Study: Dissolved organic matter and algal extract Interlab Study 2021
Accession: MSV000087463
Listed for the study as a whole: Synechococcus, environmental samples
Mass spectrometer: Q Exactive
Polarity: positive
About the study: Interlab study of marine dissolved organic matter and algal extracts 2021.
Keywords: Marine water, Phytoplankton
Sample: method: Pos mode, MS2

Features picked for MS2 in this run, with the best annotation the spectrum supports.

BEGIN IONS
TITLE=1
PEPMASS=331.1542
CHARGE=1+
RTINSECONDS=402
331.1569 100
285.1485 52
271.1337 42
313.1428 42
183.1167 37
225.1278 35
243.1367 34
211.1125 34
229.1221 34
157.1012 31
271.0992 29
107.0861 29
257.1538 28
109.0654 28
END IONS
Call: Composition C19H23O5+; not identified further. Estimated probability 1.00.
Peaks: 107.0861 C8H11+ | 109.0654 C7H9O+ | 157.1012 C12H13+ | 183.1167 C14H15+ | 211.1125 C15H15O+ | 225.1278 C16H17O+ | 229.1221 C15H17O2+ | 257.1538 C17H21O2+ (C2H2O3 lost) | 271.1337 C17H19O3+ (C2H4O2 lost) | 285.1485 C18H21O3+ (CH2O2 lost) | 331.1569 C19H23O5+ precursor

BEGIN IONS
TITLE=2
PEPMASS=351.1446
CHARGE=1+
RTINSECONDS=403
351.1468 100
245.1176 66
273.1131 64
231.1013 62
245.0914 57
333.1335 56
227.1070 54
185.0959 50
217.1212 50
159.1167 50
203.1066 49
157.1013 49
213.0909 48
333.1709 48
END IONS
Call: Likely formula C18H22O7 ([M+H]+, ion C18H23O7+). Estimated probability 0.84.
Peaks: 157.1013 C12H13+ | 159.1167 C12H15+ | 185.0959 C13H13O+ | 203.1066 C13H15O2+ | 213.0909 C14H13O2+ | 227.1070 C15H15O2+ | 231.1013 C14H15O3+ | 245.1176 C15H17O3+ | 273.1131 C16H17O4+ (C2H6O3 lost) | 333.1335 C18H21O6+ (H2O lost) | 351.1468 C18H23O7+ precursor

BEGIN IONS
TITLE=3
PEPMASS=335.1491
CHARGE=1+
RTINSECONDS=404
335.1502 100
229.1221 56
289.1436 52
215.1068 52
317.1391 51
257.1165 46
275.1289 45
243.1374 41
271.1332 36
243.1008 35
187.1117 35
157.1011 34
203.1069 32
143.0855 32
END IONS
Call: Composition C18H23O6+; not identified further. Estimated probability 1.00.
Peaks: 143.0855 C11H11+ | 157.1011 C12H13+ | 187.1117 C13H15O+ | 203.1069 C13H15O2+ | 215.1068 C14H15O2+ | 229.1221 C15H17O2+ | 271.1332 C17H19O3+ (CH2O2 + H2O lost) | 275.1289 C16H19O4+ (C2H4O2 lost) | 289.1436 C17H21O4+ (CH2O2 lost) | 317.1391 C18H21O5+ (H2O lost) | 335.1502 C18H23O6+ precursor

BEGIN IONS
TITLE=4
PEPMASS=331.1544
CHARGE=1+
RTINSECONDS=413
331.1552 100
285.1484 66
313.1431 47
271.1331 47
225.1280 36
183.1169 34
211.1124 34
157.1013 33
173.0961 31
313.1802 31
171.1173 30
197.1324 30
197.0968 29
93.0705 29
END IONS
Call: Composition C19H23O5+; not identified further. Estimated probability 1.00.
Peaks: 93.0705 C7H9+ | 157.1013 C12H13+ | 171.1173 C13H15+ | 173.0961 C12H13O+ | 183.1169 C14H15+ | 197.0968 C14H13O+ | 197.1324 C15H17+ | 211.1124 C15H15O+ | 225.1280 C16H17O+ | 271.1331 C17H19O3+ (C2H4O2 lost) | 285.1484 C18H21O3+ (CH2O2 lost) | 313.1431 C19H21O4+ (H2O lost) | 331.1552 C19H23O5+ precursor

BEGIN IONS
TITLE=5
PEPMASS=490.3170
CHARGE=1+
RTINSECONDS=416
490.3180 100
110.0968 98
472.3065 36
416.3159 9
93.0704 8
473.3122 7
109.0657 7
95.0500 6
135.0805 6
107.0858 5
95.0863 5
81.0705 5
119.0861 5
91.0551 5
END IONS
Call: Composition C28H44NO6+; not identified further. Estimated probability 1.00.
Peaks: 81.0705 C6H9+ | 91.0551 C7H7+ | 93.0704 C7H9+ | 95.0500 C6H7O+ | 95.0863 C7H11+ | 107.0858 C8H11+ | 109.0657 C7H9O+ | 110.0968 C7H12N+ | 119.0861 C9H11+ | 135.0805 C9H11O+ | 416.3159 C26H42NO3+ (C2H2O3 lost) | 472.3065 C28H42NO5+ (H2O lost) | 490.3180 C28H44NO6+ precursor

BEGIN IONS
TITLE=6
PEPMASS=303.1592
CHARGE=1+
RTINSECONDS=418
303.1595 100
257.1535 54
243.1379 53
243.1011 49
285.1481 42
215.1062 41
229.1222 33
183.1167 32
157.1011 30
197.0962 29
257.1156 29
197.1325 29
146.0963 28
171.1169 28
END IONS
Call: Composition C18H23O4+; not identified further. Estimated probability 0.99.
Peaks: 157.1011 C12H13+ | 171.1169 C13H15+ | 183.1167 C14H15+ | 197.0962 C14H13O+ | 197.1325 C15H17+ | 229.1222 C15H17O2+ (C3H6O2 lost) | 243.1379 C16H19O2+ (C2H4O2 lost) | 257.1535 C17H21O2+ (CH2O2 lost) | 303.1595 C18H23O4+ precursor

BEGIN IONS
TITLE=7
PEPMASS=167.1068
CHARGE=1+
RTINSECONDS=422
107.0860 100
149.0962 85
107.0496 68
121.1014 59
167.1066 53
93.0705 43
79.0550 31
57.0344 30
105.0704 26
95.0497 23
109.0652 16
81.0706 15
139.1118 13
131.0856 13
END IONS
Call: Likely formula C10H14O2 ([M+H]+, ion C10H15O2+). Estimated probability 0.77.
Peaks: 57.0344 C3H5O+ | 79.0550 C6H7+ (C4H8O2 lost) | 81.0706 C6H9+ (C4H6O2 lost) | 93.0705 C7H9+ (C3H6O2 lost) | 95.0497 C6H7O+ (C4H8O lost) | 105.0704 C8H9+ (C2H6O2 lost) | 107.0496 C7H7O+ (C3H8O lost) | 107.0860 C8H11+ (C2H4O2 lost) | 109.0652 C7H9O+ (C3H6O lost) | 131.0856 C10H11+ (2 H2O lost) | 139.1118 C9H15O+ (CO lost) | 149.0962 C10H13O+ (H2O lost) | 167.1066 C10H15O2+ precursor

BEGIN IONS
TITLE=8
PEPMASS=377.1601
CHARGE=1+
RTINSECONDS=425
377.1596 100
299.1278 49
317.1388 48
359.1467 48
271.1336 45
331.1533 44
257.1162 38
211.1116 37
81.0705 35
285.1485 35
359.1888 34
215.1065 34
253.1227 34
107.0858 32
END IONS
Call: Composition C20H25O7+; not identified further. Estimated probability 1.00.
Peaks: 81.0705 C6H9+ | 107.0858 C8H11+ | 211.1116 C15H15O+ | 215.1065 C14H15O2+ | 253.1227 C17H17O2+ | 271.1336 C17H19O3+ | 285.1485 C18H21O3+ (C2H4O4 lost) | 299.1278 C18H19O4+ (C2H6O3 lost) | 317.1388 C18H21O5+ (C2H4O2 lost) | 377.1596 C20H25O7+ precursor

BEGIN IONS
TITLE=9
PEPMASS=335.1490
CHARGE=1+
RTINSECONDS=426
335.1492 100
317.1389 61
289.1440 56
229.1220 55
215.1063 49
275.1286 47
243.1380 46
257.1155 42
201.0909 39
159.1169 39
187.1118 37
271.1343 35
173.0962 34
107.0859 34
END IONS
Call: Composition C18H23O6+; not identified further. Estimated probability 1.00.
Peaks: 107.0859 C8H11+ | 159.1169 C12H15+ | 173.0962 C12H13O+ | 187.1118 C13H15O+ | 201.0909 C13H13O2+ | 243.1380 C16H19O2+ (C2H4O4 lost) | 271.1343 C17H19O3+ (CH2O2 + H2O lost) | 275.1286 C16H19O4+ (C2H4O2 lost) | 289.1440 C17H21O4+ (CH2O2 lost) | 317.1389 C18H21O5+ (H2O lost) | 335.1492 C18H23O6+ precursor

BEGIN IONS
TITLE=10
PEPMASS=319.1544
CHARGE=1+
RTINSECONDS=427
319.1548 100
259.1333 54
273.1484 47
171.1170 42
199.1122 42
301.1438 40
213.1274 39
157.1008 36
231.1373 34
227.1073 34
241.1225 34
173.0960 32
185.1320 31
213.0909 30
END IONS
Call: Likely formula C18H22O5 ([M+H]+, ion C18H23O5+). Estimated probability 0.84.
Peaks: 157.1008 C12H13+ | 171.1170 C13H15+ | 173.0960 C12H13O+ | 199.1122 C14H15O+ | 213.0909 C14H13O2+ | 213.1274 C15H17O+ | 227.1073 C15H15O2+ (C3H8O3 lost) | 241.1225 C16H17O2+ (C2H6O3 lost) | 259.1333 C16H19O3+ (C2H4O2 lost) | 273.1484 C17H21O3+ (CH2O2 lost) | 301.1438 C18H21O4+ (H2O lost) | 319.1548 C18H23O5+ precursor

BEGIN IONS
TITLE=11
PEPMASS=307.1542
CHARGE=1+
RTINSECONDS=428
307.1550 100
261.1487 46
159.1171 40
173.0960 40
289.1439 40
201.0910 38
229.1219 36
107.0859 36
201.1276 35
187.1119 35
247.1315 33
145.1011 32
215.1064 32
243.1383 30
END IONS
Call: Likely formula C17H22O5 ([M+H]+, ion C17H23O5+). Estimated probability 0.77.
Peaks: 107.0859 C8H11+ | 145.1011 C11H13+ | 159.1171 C12H15+ | 173.0960 C12H13O+ | 187.1119 C13H15O+ | 201.0910 C13H13O2+ | 201.1276 C14H17O+ | 215.1064 C14H15O2+ (C3H8O3 lost) | 243.1383 C16H19O2+ (CH2O2 + H2O lost) | 261.1487 C16H21O3+ (CH2O2 lost) | 289.1439 C17H21O4+ (H2O lost) | 307.1550 C17H23O5+ precursor

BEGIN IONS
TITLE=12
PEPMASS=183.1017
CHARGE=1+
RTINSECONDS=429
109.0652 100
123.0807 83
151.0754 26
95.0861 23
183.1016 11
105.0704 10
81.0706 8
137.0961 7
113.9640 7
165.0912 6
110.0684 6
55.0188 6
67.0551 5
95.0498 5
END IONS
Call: Composition C10H15O3+; not identified further. Estimated probability 0.99.
Peaks: 55.0188 C3H3O+ | 67.0551 C5H7+ | 81.0706 C6H9+ | 95.0498 C6H7O+ (C4H8O2 lost) | 95.0861 C7H11+ (C3H4O3 lost) | 105.0704 C8H9+ (C2H6O3 lost) | 109.0652 C7H9O+ (C3H6O2 lost) | 137.0961 C9H13O+ (CH2O2 lost) | 151.0754 C9H11O2+ (CH4O lost) | 165.0912 C10H13O2+ (H2O lost) | 183.1016 C10H15O3+ precursor
